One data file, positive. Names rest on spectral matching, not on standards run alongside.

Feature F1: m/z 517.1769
(56.051, 2.6) (84.044, 100.0)[C4H6NO+] (85.049, 2.4) (102.056, 9.8)[C4H8NO2+] (130.050, 28.9)[C5H8NO3+] (147.075, 3.6) (148.061, 14.9)[C5H10NO4+] (149.064, 3.3) (167.083, 2.2) (195.077, 8.0)[C9H11N2O3+] (213.086, 5.6) (241.083, 45.4)[C10H13N2O5+] (242.085, 4.0) (259.093, 74.0)[C10H15N2O6+] (260.096, 12.4)
ID: Composition C20H29N4O12+; not identified further. Likely class: Carboxylic acids and derivatives. Confidence 0.92. Retention 134 s.

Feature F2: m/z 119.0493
(50.015, 5.0) (55.054, 2.9) (58.065, 3.4) (60.072, 2.2) (63.021, 2.5) (65.038, 25.3)[C5H5+ (loss of C3H2O)] (72.081, 3.3) (75.024, 14.5) (77.038, 4.3)[C6H5+ (loss of C2H2O)] (89.039, 6.4)[C7H5+ (loss of CH2O)] (90.046, 7.7) (91.054, 100.0)[C7H7+ (loss of CO)] (91.076, 2.9) (92.061, 5.3) (101.040, 2.4) (119.050, 27.1)[C8H7O+ precursor]
ID: Composition C8H7O+; not identified further. Confidence 1.00. Retention 117 s.
Candidates, with the chance of each: Phenylacetic acid, O=C(O)Cc1ccccc1 as [M+H-H2O]+: 0.30 | Benzofuran, c1ccc2occc2c1 as [M+H]+: 0.09 | other: 0.61

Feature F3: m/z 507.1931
(56.049, 13.1)[C3H6N+] (58.065, 9.3)[C3H8N+] (74.060, 56.9)[C3H8NO+] (84.044, 97.2)[C4H6NO+] (102.055, 56.4)[C4H8NO2+] (112.075, 18.2)[C6H10NO+] (130.050, 12.3)[C5H8NO3+] (140.071, 21.1)[C7H10NO2+] (148.060, 27.1)[C5H10NO4+] (185.094, 7.8) (203.103, 100.0)[C8H15N2O4+] (213.087, 16.6)[C9H13N2O4+] (231.098, 85.8)[C9H15N2O5+] (241.083, 22.8)[C10H13N2O5+] (259.093, 83.5)[C10H15N2O6+] (260.096, 8.0) (277.104, 21.5)[C10H17N2O7+] (360.139, 7.5)[C14H22N3O8+ (loss of C5H9NO4)]
ID: Ion C19H31N4O12+, likely [M+H]+ of C19H30N4O12; structure open. Confidence 1.00. Retention 110 s.
Candidates for C19H30N4O12 [M+H]+, with the chance of each: CC(O)C(N)C(=O)NC(CCC(=O)O)C(=O)NC(CCC(=O)O)C(=O)NC(CCC(=O)O)C(=O)O (in silico): 0.11 | other: 0.89

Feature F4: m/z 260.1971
(56.049, 9.7)[C3H6N+] (69.070, 5.0)[C5H9+ (loss of C7H17N3O3)] (84.045, 16.6)[C4H6NO+ (loss of C8H20N2O2)] (84.081, 100.0)[C5H10N+ (loss of C7H16N2O3)] (85.085, 4.5) (86.097, 51.1)[C5H12N+ (loss of C7H14N2O3)] (87.100, 2.0) (101.071, 3.6) (101.108, 2.3) (110.072, 3.0) (129.103, 6.4)[C6H13N2O+ (loss of C6H13NO2)] (130.050, 35.1)[C5H8NO3+ (loss of C7H18N2)] (147.077, 37.8)[C5H11N2O3+ (loss of C7H15N)] (147.113, 6.5)[C6H15N2O2+ (loss of C6H11NO)] (195.112, 2.2) (213.124, 4.9) (243.172, 3.3) (260.199, 2.3)[C12H26N3O3+ precursor]
ID: Composition C12H26N3O3+; not identified further. Confidence 1.00. Retention 112 s.

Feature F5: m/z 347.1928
(60.044, 13.1)[C2H6NO+] (84.044, 16.7)[C4H6NO+] (86.096, 89.6)[C5H12N+] (101.071, 6.7)[C4H9N2O+] (105.066, 5.5)[C3H9N2O2+] (130.050, 34.6)[C5H8NO3+] (135.030, 10.0)[C5H3N4O+] (147.076, 100.0)[C5H11N2O3+] (148.079, 5.3) (152.057, 80.7) (153.060, 5.5) (173.129, 18.4)[C8H17N2O2+ (loss of C6H10N2O4)] (199.071, 8.5)[C8H11N2O4+ (loss of C6H16N2O2)] (201.124, 8.5)[C9H17N2O3+ (loss of C5H10N2O3)] (216.099, 11.5)[C8H14N3O4+ (loss of C6H13NO2)] (217.082, 28.0)[C8H13N2O5+ (loss of C6H14N2O)] (234.109, 95.7)[C8H16N3O5+ (loss of C6H11NO)] (235.113, 6.2)
ID: Ion C14H27N4O6+, likely [M+H]+ of C14H26N4O6; structure open. Confidence 0.92. Retention 156 s.
Candidates for C14H26N4O6 [M+H]+, with the chance of each: Ile-Ser-Gln, CCC(C)C(N)C(=O)NC(CO)C(=O)NC(CCC(N)=O)C(=O)O: 0.16 | other: 0.84

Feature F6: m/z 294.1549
(59.036, 13.2) (70.065, 19.0)[C4H8N+] (81.034, 15.3)[C5H5O+] (84.045, 34.2)[C4H6NO+] (84.081, 26.5)[C5H10N+] (86.097, 32.0)[C5H12N+] (88.039, 27.8)[C3H6NO2+] (110.072, 13.2) (129.103, 15.1) (132.102, 36.8)[C6H14NO2+ (loss of C6H10O5)] (143.061, 13.3) (144.102, 14.8)[C7H14NO2+ (loss of C5H10O5)] (161.068, 27.4) (212.128, 55.1)[C11H18NO3+ (loss of CH6O4)] (230.139, 100.0)[C11H20NO4+ (loss of CH2O2 + H2O)] (248.152, 17.6) (258.133, 59.6)[C12H20NO5+ (loss of 2 H2O)] (276.146, 48.7)
ID: Ion C12H24NO7+, likely [M+H]+ of C12H23NO7; structure open. Confidence 0.99. Retention 143 s.
Candidates for C12H23NO7 [M+H]+, with the chance of each: CC(C)CC(NC(C=O)C(O)C(O)C(O)CO)C(=O)O: 0.49 | CC(C)(C)C(N)C(=O)OCC(=O)C(O)C(O)C(O)CO: 0.06 | other: 0.45

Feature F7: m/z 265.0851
(56.048, 37.2) (61.010, 84.7)[C2H5S+] (70.029, 86.6)[C3H4NO+ (loss of C6H13NO4S)] (70.065, 32.4)[C4H8N+ (loss of C5H9NO5S)] (72.080, 38.9)[C4H10N+ (loss of C5H7NO5S)] (74.023, 56.3)[C2H4NO2+ (loss of C7H13NO3S)] (84.044, 17.4)[C4H6NO+ (loss of C5H11NO4S)] (84.960, 13.4) (86.096, 25.1)[C5H12N+ (loss of C4H5NO5S)] (102.056, 15.5)[C4H8NO2+ (loss of C5H9NO3S)] (104.053, 86.8)[C4H10NS+ (loss of C5H7NO5)] (110.071, 39.7) (133.031, 69.9)[C5H9O2S+ (loss of C4H8N2O3)] (135.029, 13.4)[C4H7O5+ (loss of C5H10N2S)] (150.058, 100.0)[C5H12NO2S+ (loss of C4H5NO3)] (171.076, 71.8) (219.082, 13.4) (247.084, 18.2)
ID: Ion C9H17N2O5S+, likely [M+H]+ of C9H16N2O5S; structure open. Confidence 0.95. Retention 178 s.
Candidates for C9H16N2O5S [M+H]+, with the chance of each: CSCCC(NC(=O)CC(N)C(=O)O)C(=O)O: 0.44 | Asp-Met, CSCCC(NC(=O)C(N)CC(=O)O)C(=O)O: 0.08 | other: 0.48

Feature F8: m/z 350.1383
(56.049, 15.6)[C3H6N+] (61.010, 38.0)[C2H5S+] (63.005, 3.9) (70.029, 4.8)[C3H4NO+] (82.065, 15.6)[C5H8N+] (83.068, 4.7) (84.045, 11.6)[C4H6NO+] (86.096, 10.3)[C5H12N+] (102.056, 7.7) (104.053, 42.6)[C4H10NS+] (110.073, 9.5) (127.087, 100.0)[C6H11N2O+] (128.090, 8.2) (148.061, 23.8)[C5H10NO4+] (175.090, 78.3)[C7H15N2OS+ (loss of C6H9NO5)] (176.092, 6.4) (186.059, 3.5) (279.103, 9.0)
ID: Ion C13H24N3O6S+, likely [M+H]+ of C13H23N3O6S; structure open. Confidence 0.98. Retention 173 s.
Candidates for C13H23N3O6S [M+H]+, with the chance of each: Ala-Met-Glu, CSCCC(NC(=O)C(C)N)C(=O)NC(CCC(=O)O)C(=O)O: 0.44 | other: 0.56

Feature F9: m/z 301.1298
(70.065, 9.0)[C4H8N+] (81.045, 10.6)[C4H5N2+] (82.053, 27.6) (83.060, 22.4)[C4H7N2+] (84.081, 7.5)[C5H10N+] (86.096, 16.2)[C5H12N+] (91.054, 15.5)[C7H7+] (93.045, 10.6)[C5H5N2+] (107.050, 13.0) (110.072, 100.0)[C5H8N3+ (loss of C10H9NO3)] (133.062, 9.6)[C4H9N2O3+ (loss of C11H8N2)] (136.076, 23.2)[C8H10NO+ (loss of C7H7N3O2)] (143.118, 14.9) (146.060, 6.9)[C9H8NO+ (loss of C6H9N3O2)] (166.061, 22.0)[C7H8N3O2+ (loss of C8H9NO)] (228.113, 22.1)[C13H14N3O+ (loss of C2H3NO2)] (273.136, 19.7)[C14H17N4O2+ (loss of CO)] (301.131, 41.2)[C15H17N4O3+ precursor]
ID: Ion C15H17N4O3+, likely [M+H]+ of C15H16N4O3; structure open. Confidence 0.89. Retention 165 s.
Candidates, with the chance of each: O=C1NC(Cc2cnc[nH]2)C(=O)NC1Cc1ccc(O)cc1 as [M+H]+ (in silico): 0.19 | YH dipeptide, NC(Cc1ccc(O)cc1)C(=O)NC(Cc1cnc[nH]1)C(=O)O as [M+H-H2O]+: 0.05 | other: 0.76

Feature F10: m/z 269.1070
(61.010, 16.8)[C2H5S+] (81.044, 18.2)[C4H5N2+ (loss of C7H12N2O2S)] (82.053, 22.6) (83.060, 45.1)[C4H7N2+ (loss of C7H10N2O2S)] (93.046, 20.2) (94.051, 8.5) (95.062, 14.3) (110.072, 100.0)[C5H8N3+ (loss of C6H9NO2S)] (117.035, 7.6)[C8H5O+ (loss of C3H12N4OS)] (120.057, 14.5)[C8H8O+•] (138.065, 8.6) (148.087, 36.9)[C8H10N3+ (loss of C3H7NO2S)] (165.079, 14.1)[C9H11NO2+•] (166.062, 16.5) (193.107, 30.1) (196.092, 13.0) (221.104, 53.5)[C10H13N4O2+ (loss of CH4S)] (269.108, 34.5)[C11H17N4O2S+ precursor]
ID: Ion C11H17N4O2S+, likely [M+H]+ of C11H16N4O2S; structure open. Confidence 0.93. Retention 135 s.
Candidates for C11H16N4O2S [M+H]+, with the chance of each: CSCCC1NC(=O)C(Cc2cnc[nH]2)NC1=O (in silico): 0.17 | other: 0.83

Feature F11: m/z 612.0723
(98.984, 4.5)[H4O4P+] (112.051, 100.0)[C4H6N3O+] (135.057, 5.8) (152.057, 8.6)[C5H6N5O+] (162.066, 30.9)[C8H8N3O+] (176.995, 10.5)[C5H6O5P+] (178.061, 7.6)[C8H8N3O2+] (185.091, 3.5) (190.061, 3.2) (227.066, 3.7) (288.038, 12.3) (306.050, 24.5) (307.057, 4.5) (355.075, 3.2) (386.015, 11.7) (538.126, 3.1) (594.061, 3.4) (612.073, 7.0)[C18H24N5O15P2+ precursor]
ID: Ion C18H24N5O15P2+, likely [M+H]+ of C18H23N5O15P2; structure open. Likely class: Pyrimidine nucleotides. Confidence 0.93. Retention 155 s.
Candidates for C18H23N5O15P2 [M+H]+, with the chance of each: Nc1ccn(C2OC3COP(=O)(O)OC4C(COP(=O)(O)OC3C2O)OC(n2ccc(=O)[nH]c2=O)C4O)c(=O)n1: 0.11 | Nc1ccn(C2OC(COP(=O)(O)OC3C(CO)OC(n4ccc(=O)[nH]c4=O)C3O)C3OP(=O)(O)OC32)c(=O)n1 (in silico): 0.06 | other: 0.83

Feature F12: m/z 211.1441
(55.054, 14.2)[C4H7+ (loss of C7H12N2O2)] (56.051, 16.1) (69.056, 16.6) (70.066, 41.1)[C4H8N+ (loss of C7H11NO2)] (72.079, 31.3) (82.064, 18.8)[C5H8N+ (loss of C6H11NO2)] (83.066, 12.0) (84.081, 100.0)[C5H10N+ (loss of C6H9NO2)] (85.039, 30.2)[C3H5N2O+ (loss of C8H14O)] (86.097, 43.3)[C5H12N+ (loss of C6H7NO2)] (110.070, 40.1) (112.078, 12.3) (122.047, 12.3)[C6H6N2O+•] (127.087, 47.1)[C6H11N2O+ (loss of C5H8O)] (128.091, 13.9) (130.087, 16.1)[C6H12NO2+ (loss of C5H7N)] (138.131, 12.5) (200.140, 12.3)
ID: Composition C11H19N2O2+; not identified further. Confidence 0.94. Retention 191 s.

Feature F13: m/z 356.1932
(56.049, 11.6)[C3H6N+] (70.065, 8.1)[C4H8N+] (83.060, 20.5)[C4H7N2+] (84.044, 13.9)[C4H6NO+] (84.081, 55.3)[C5H10N+] (85.084, 7.8) (86.097, 10.8)[C5H12N+] (93.046, 20.9)[C5H5N2+] (110.072, 100.0)[C5H8N3+] (111.075, 7.9) (129.100, 18.5) (130.086, 14.3)[C6H12NO2+] (136.088, 6.2) (155.082, 7.0)[C7H11N2O2+] (178.134, 14.5)[C10H16N3+ (loss of C5H10N2O5)] (201.124, 6.6)[C9H17N2O3+ (loss of C6H9N3O2)] (223.157, 20.7) (244.092, 7.1)
ID: Ion C15H26N5O5+, likely [M+H]+ of C15H25N5O5; structure open. Confidence 0.93. Retention 179 s.

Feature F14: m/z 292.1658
(84.044, 19.5)[C4H6NO+] (84.081, 100.0)[C5H10N+] (85.040, 68.9)[C3H5N2O+] (91.054, 39.0)[C7H7+] (103.055, 21.5)[C8H7+ (loss of C7H15N3O3)] (107.049, 99.9)[C7H7O+ (loss of C8H15N3O2)] (112.077, 18.5)[C6H10NO+ (loss of C9H12N2O2)] (119.049, 11.8)[C8H7O+ (loss of C7H15N3O2)] (120.081, 61.2)[C8H10N+ (loss of C7H12N2O3)] (129.103, 14.7)[C6H13N2O+ (loss of C9H9NO2)] (136.076, 48.2)[C8H10NO+ (loss of C7H12N2O2)] (146.061, 17.4)[C9H8NO+ (loss of C6H14N2O2)] (165.102, 16.2)[C9H13N2O+ (loss of C6H9NO2)] (169.098, 27.9)[C8H13N2O2+ (loss of C7H9NO)] (247.144, 28.5)[C14H19N2O2+ (loss of CH3NO)] (275.139, 99.7)[C15H19N2O3+ (loss of NH3)] (276.142, 17.5) (292.166, 29.8)[C15H22N3O3+ precursor]
ID: Tentative composition C15H22N3O3+. Confidence 0.78. Retention 167 s.

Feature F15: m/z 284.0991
(70.064, 2.2) (107.035, 2.3) (110.035, 10.4)[C4H4N3O+ (loss of C6H10N2O4)] (135.031, 31.4)[C5H3N4O+ (loss of C5H11NO4)] (152.057, 100.0)[C5H6N5O+ (loss of C5H8O4)] (153.059, 8.0)
ID: Ion C10H14N5O5+, likely [M+H]+ of C10H13N5O5; structure open. Confidence 0.98. Retention 184 s.
Candidates for C10H13N5O5 [M+H]+, with the chance of each: Guanosine, Nc1nc2c(ncn2C2OC(CO)C(O)C2O)c(=O)[nH]1: 0.36 | other: 0.64

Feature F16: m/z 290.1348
(56.050, 21.8)[C3H6N+] (70.028, 27.2)[C3H4NO+] (72.080, 100.0)[C4H10N+] (73.085, 10.3) (74.024, 9.3)[C2H4NO2+] (74.060, 28.8)[C3H8NO+] (84.044, 59.0)[C4H6NO+] (84.081, 20.5)[C5H10N+] (86.096, 18.7)[C5H12N+] (87.055, 9.6)[C3H7N2O+] (88.039, 24.8)[C3H6NO2+] (102.055, 9.3)[C4H8NO2+ (loss of C7H12N2O4)] (118.086, 20.9)[C5H12NO2+ (loss of C6H8N2O4)] (127.051, 9.3)[C5H7N2O2+ (loss of C6H13NO4)] (129.102, 22.6)[C6H13N2O+ (loss of C5H7NO5)] (145.061, 22.4)[C5H9N2O3+ (loss of C6H11NO3)] (189.088, 14.2)[C7H13N2O4+ (loss of C4H7NO2)] (217.083, 12.9)[C8H13N2O5+ (loss of C3H7NO)]
ID: Ion C11H20N3O6+, likely [M+H]+ of C11H19N3O6; structure open. Confidence 0.98. Retention 178 s.

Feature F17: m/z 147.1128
(46.064, 5.8) (56.048, 5.8) (58.028, 5.8) (60.043, 6.0) (65.038, 4.7)[C5H5+ (loss of CH10N2O2)] (67.054, 5.0)[C5H7+ (loss of CH8N2O2)] (74.059, 100.0)[C3H8NO+ (loss of C3H7NO)] (84.044, 10.3)[C4H6NO+ (loss of C2H9NO)] (84.081, 26.8)[C5H10N+ (loss of CH5NO2)] (85.064, 5.1) (100.025, 8.2) (119.050, 8.8) (120.058, 4.6) (120.081, 3.9)
ID: Composition C6H15N2O2+; not identified further. Confidence 0.99. Retention 139 s.

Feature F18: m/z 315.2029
(70.065, 100.0)[C4H8N+] (72.080, 12.3) (84.043, 8.4) (84.081, 32.4)[C5H10N+] (86.096, 17.1)[C5H12N+] (101.107, 7.8)[C5H13N2+] (103.056, 8.2) (120.082, 12.3)[C8H10N+ (loss of C6H17N3O4)] (129.102, 17.8)[C6H13N2O+ (loss of C8H14N2O3)] (130.050, 10.4)[C5H8NO3+ (loss of C9H19N3O)] (130.086, 12.0)[C6H12NO2+ (loss of C8H15N3O2)] (141.102, 34.4)[C7H13N2O+ (loss of C7H14N2O3)] (147.113, 29.2)[C6H15N2O2+ (loss of C8H12N2O2)] (153.040, 9.4)[C5H5N4O2+ (loss of C9H22O2)] (183.118, 8.7) (187.107, 8.7)[C8H15N2O3+ (loss of C6H12N2O)] (244.164, 66.4) (315.205, 11.3)[C14H27N4O4+ precursor]
ID: Ion C14H27N4O4+, likely [M+H]+ of C14H26N4O4; structure open. Confidence 0.95. Retention 139 s.
Candidates for C14H26N4O4 [M+H]+, with the chance of each: alanylprolyllysine, CC(N)C(=O)N1CCCC1C(=O)NC(CCCCN)C(=O)O: 0.18 | other: 0.82

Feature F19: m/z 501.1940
(83.061, 6.5)[C4H7N2+] (84.044, 100.0)[C4H6NO+] (87.055, 8.3)[C3H7N2O+] (101.072, 35.5)[C4H9N2O+] (102.056, 7.3)[C4H8NO2+] (124.072, 5.2) (129.068, 7.4) (133.061, 10.4)[C4H9N2O3+] (167.081, 5.2)[C8H11N2O2+] (213.087, 9.3)[C9H13N2O4+] (226.083, 8.2)[C9H12N3O4+] (227.069, 6.3)[C10H7N6O+] (241.082, 28.3)[C10H13N2O5+] (243.113, 12.7)[C14H15N2O2+] (244.093, 34.9)[C9H14N3O5+] (258.107, 6.4) (261.121, 5.1) (369.139, 11.4)[C15H21N4O7+ (loss of C4H8N2O3)]
ID: Ion C19H29N6O10+, likely [M+H]+ of C19H28N6O10; structure open. Confidence 0.97. Retention 135 s.
Candidates for C19H28N6O10 [M+H]+, with the chance of each: NC(=O)CCC(NC(=O)C(CCC(=O)O)NC(=O)C1CCC(=O)N1)C(=O)NC(CC(N)=O)C(=O)O (in silico): 0.22 | other: 0.78

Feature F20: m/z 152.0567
(53.013, 1.8) (55.029, 1.9) (80.024, 1.7) (93.010, 1.8) (109.050, 2.4)[C4H5N4+ (loss of HNCO)] (110.035, 32.8)[C4H4N3O+ (loss of CH2N2)] (111.041, 1.6) (134.047, 1.9)[C5H4N5+ (loss of H2O)] (135.030, 74.4)[C5H3N4O+ (loss of NH3)] (136.034, 4.2) (152.057, 100.0)[C5H6N5O+ precursor]
ID: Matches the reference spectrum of guanine. Formula C5H5N5O, ion [M+H]+, structure Nc1nc(=O)c2[nH]cnc2[nH]1. Regioisomers cannot be ruled out by MS2. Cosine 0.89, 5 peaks. Possibly an in-source product of F15. Retention 187 s.

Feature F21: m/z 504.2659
(69.070, 16.2)[C5H9+] (72.080, 7.2) (84.044, 33.0)[C4H6NO+] (84.080, 54.7)[C5H10N+] (86.096, 100.0)[C5H12N+] (88.039, 9.9)[C3H6NO2+] (102.055, 15.3)[C4H8NO2+] (110.070, 8.1) (129.102, 13.5)[C6H13N2O+] (130.087, 19.6)[C6H12NO2+] (147.113, 28.2)[C6H15N2O2+] (159.027, 7.8) (217.082, 10.2)[C8H13N2O5+] (245.076, 23.6)[C9H13N2O6+] (260.198, 37.2)[C12H26N3O3+] (291.070, 17.2) (486.256, 16.6)[C21H36N5O8+ (loss of H2O)] (504.264, 47.1)[C21H38N5O9+ precursor]
ID: Ion C21H38N5O9+, likely [M+H]+ of C21H37N5O9; structure open. Confidence 0.98. Retention 184 s.
Candidates for C21H37N5O9 [M+H]+, with the chance of each: CCC(C)C(NC(=O)C(CC(=O)O)NC(=O)C(N)CCC(=O)O)C(=O)NC(CCCCN)C(=O)O (in silico): 0.15 | other: 0.85

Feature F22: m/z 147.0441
(53.003, 2.4) (65.038, 33.4)[C5H5+ (loss of C4H2O2)] (67.992, 2.6) (74.058, 2.7) (75.022, 2.4) (76.026, 3.3) (84.044, 4.0) (84.080, 7.5) (86.060, 2.2) (89.038, 2.6) (91.055, 46.9)[C7H7+ (loss of C2O2)] (102.054, 5.2) (103.055, 8.2)[C8H7+ (loss of CO2)] (105.045, 4.6) (119.050, 100.0)[C8H7O+ (loss of CO)] (120.051, 8.1) (147.045, 9.9)[C9H7O2+ precursor]
ID: Composition C9H7O2+; not identified further. May be an in-source fragment. Confidence 1.00. Retention 118 s.

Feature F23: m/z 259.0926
(56.049, 6.5)[C3H6N+] (84.044, 100.0)[C4H6NO+ (loss of C6H9NO5)] (85.047, 3.0) (86.096, 7.3)[C5H12N+ (loss of C5H3NO6)] (102.055, 12.6)[C4H8NO2+ (loss of C6H7NO4)] (130.050, 45.3)[C5H8NO3+ (loss of C5H7NO3)] (147.077, 5.5)[C5H11N2O3+ (loss of C5H4O3)] (148.061, 30.4)[C5H10NO4+ (loss of C5H5NO2)] (167.082, 2.5)
ID: Composition C10H15N2O6+; not identified further. Confidence 1.00. Retention 133 s.

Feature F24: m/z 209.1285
(69.057, 7.2) (69.069, 13.2) (70.066, 40.2)[C4H8N+ (loss of C7H9NO2)] (74.024, 10.8)[C2H4NO2+ (loss of C9H13N)] (74.060, 49.6)[C3H8NO+ (loss of C8H9NO)] (84.082, 100.0)[C5H10N+ (loss of C6H7NO2)] (85.084, 20.7) (86.096, 50.1)[C5H12N+ (loss of C6H5NO2)] (112.076, 9.4)[C6H10NO+ (loss of C5H7NO)] (125.071, 43.7)[C6H9N2O+ (loss of C5H8O)] (129.102, 49.9)[C6H13N2O+ (loss of C5H4O)] (130.105, 12.9) (132.102, 18.9)[C6H14NO2+ (loss of C5H3N)] (153.064, 16.5) (154.073, 25.8) (159.076, 7.8) (185.130, 9.2) (209.129, 23.4)[C11H17N2O2+ precursor]
ID: Composition C11H17N2O2+; not identified further. Likely class: Carboxylic acids and derivatives. Confidence 0.95. Retention 149 s.

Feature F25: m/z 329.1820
(55.054, 6.2)[C4H7+] (70.065, 100.0)[C4H8N+] (71.069, 7.9) (72.081, 15.5)[C4H10N+] (83.060, 7.6)[C4H7N2+] (84.044, 12.6)[C4H6NO+] (84.081, 6.0)[C5H10N+] (86.096, 12.3)[C5H12N+] (102.056, 10.6)[C4H8NO2+] (110.072, 8.4)[C5H8N3+] (115.087, 5.8)[C5H11N2O+] (126.055, 5.6)[C6H8NO2+] (129.104, 5.4) (130.050, 5.2)[C5H8NO3+ (loss of C9H17N3O2)] (197.126, 6.6) (213.088, 6.0)[C9H13N2O4+ (loss of C5H12N2O)] (230.114, 58.9)[C9H16N3O4+ (loss of C5H9NO)] (231.117, 6.4)
ID: Ion C14H25N4O5+, likely [M+H]+ of C14H24N4O5; structure open. Confidence 0.94. Retention 177 s.
Candidates for C14H24N4O5 [M+H]+, with the chance of each: Val-Pro-Asn, CC(C)C(N)C(=O)N1CCCC1C(=O)NC(CC(N)=O)C(=O)O: 0.59 | other: 0.41

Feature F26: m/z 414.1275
(60.045, 10.2)[C2H6NO+] (70.028, 15.9)[C3H4NO+] (70.065, 79.1)[C4H8N+] (72.081, 46.9)[C4H10N+] (84.045, 27.2)[C4H6NO+] (84.080, 11.2)[C5H10N+] (86.097, 9.1)[C5H12N+] (96.081, 14.0)[C6H10N+] (102.054, 15.5)[C4H8NO2+] (130.049, 19.5)[C5H8NO3+] (141.102, 100.0)[C7H13N2O+] (148.060, 50.8)[C5H10NO4+] (159.113, 41.5)[C7H15N2O2+] (169.097, 65.9)[C8H13N2O2+] (187.108, 24.0)[C8H15N2O3+] (215.141, 48.9) (239.080, 13.5)[C7H16N2O5P+ (loss of C6H9NO5)] (247.129, 19.1)[C10H19N2O5+ (loss of C3H6NO5P)]
ID: Ion C13H25N3O10P+, likely [M+H]+ of C13H24N3O10P; structure open. Confidence 0.98. Retention 139 s.
Candidates for C13H24N3O10P [M+H]+, with the chance of each: CC(C)C(NC(=O)C(N)COP(=O)(O)O)C(=O)NC(CCC(=O)O)C(=O)O (in silico): 0.22 | other: 0.78

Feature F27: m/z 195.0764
(70.029, 4.4)[C3H4NO+ (loss of C6H7NO2)] (70.065, 44.4)[C4H8N+ (loss of C5H3NO3)] (71.069, 3.5) (72.080, 3.4) (81.044, 3.1) (83.060, 3.4) (84.081, 11.5) (85.084, 3.3) (86.096, 5.6) (91.056, 4.1) (108.080, 3.9) (110.072, 5.5) (125.071, 100.0)[C6H9N2O+ (loss of C3H2O2)] (126.074, 10.5) (137.106, 2.9) (148.076, 15.1) (153.066, 13.1)[C7H9N2O2+ (loss of C2H2O)] (195.075, 19.4)[C9H11N2O3+ precursor]
ID: Composition C9H11N2O3+; not identified further. Confidence 0.99. Retention 162 s.

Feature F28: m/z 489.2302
(70.029, 12.6)[C3H4NO+] (70.065, 7.3)[C4H8N+] (84.045, 24.7)[C4H6NO+] (86.096, 100.0)[C5H12N+] (87.055, 17.6)[C3H7N2O+] (88.039, 9.8)[C3H6NO2+] (102.055, 15.2)[C4H8NO2+] (133.061, 17.2)[C4H9N2O3+] (138.092, 9.5)[C8H12NO+] (183.113, 9.7)[C9H15N2O2+] (200.140, 8.5)[C9H18N3O2+] (203.103, 17.1) (211.108, 11.6)[C10H15N2O3+] (227.067, 17.0) (228.135, 48.7)[C10H18N3O3+] (244.094, 54.6)[C9H14N3O5+] (262.104, 18.3)[C9H16N3O6+] (357.178, 7.7)[C15H25N4O6+ (loss of C4H8N2O3)]
ID: Ion C19H33N6O9+, likely [M+H]+ of C19H32N6O9; structure open. Confidence 0.99. Retention 163 s.
Candidates for C19H32N6O9 [M+H]+, with the chance of each: CC(C)CC(N)C(=O)NC(CC(N)=O)C(=O)NC(CCC(=O)O)C(=O)NC(CC(N)=O)C(=O)O (in silico): 0.09 | CCC(C)C(N)C(=O)NC(CC(N)=O)C(=O)NC(CCC(=O)O)C(=O)NC(CC(N)=O)C(=O)O (in silico): 0.04 | other: 0.87

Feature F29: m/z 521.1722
(56.050, 22.9)[C3H6N+] (70.065, 9.4)[C4H8N+] (74.023, 13.8)[C2H4NO2+] (84.045, 100.0)[C4H6NO+] (85.030, 19.8) (85.050, 10.6) (102.055, 70.8)[C4H8NO2+] (130.051, 26.3)[C5H8NO3+] (148.060, 16.5)[C5H10NO4+] (167.081, 9.1)[C8H11N2O2+] (172.060, 13.5)[C7H10NO4+] (217.083, 12.1) (223.070, 12.7) (241.083, 23.2)[C10H13N2O5+] (245.077, 54.2)[C9H13N2O6+] (259.093, 54.8)[C10H15N2O6+] (260.093, 10.5) (277.102, 14.5)
ID: Ion C19H29N4O13+, likely [M+H]+ of C19H28N4O13; structure open. Likely class: Polypeptides. Confidence 0.95. Retention 121 s.
Candidates for C19H28N4O13 [M+H]+, with the chance of each: NC(CC(=O)O)C(=O)NC(CCC(=O)O)C(=O)NC(CCC(=O)O)C(=O)NC(CCC(=O)O)C(=O)O (in silico): 0.07 | NC(CC(=O)NC(CCC(=O)O)C(=O)NC(CCC(=O)O)C(=O)NC(CCC(=O)O)C(=O)O)C(=O)O (in silico): 0.03 | other: 0.90

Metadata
Sample origin: Pseudomonas aeruginosa
Acquired on: timsTOF Pro
Study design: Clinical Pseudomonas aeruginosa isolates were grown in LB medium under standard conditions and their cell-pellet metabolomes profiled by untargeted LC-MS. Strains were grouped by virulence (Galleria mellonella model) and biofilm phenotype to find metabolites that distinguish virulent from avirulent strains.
Medium: LB medium
Strain: isolate CH4528
Method: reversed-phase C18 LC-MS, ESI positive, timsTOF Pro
Extract: methanol
Time: grown to OD600 about 2
Material: bacterial cell pellet
Title: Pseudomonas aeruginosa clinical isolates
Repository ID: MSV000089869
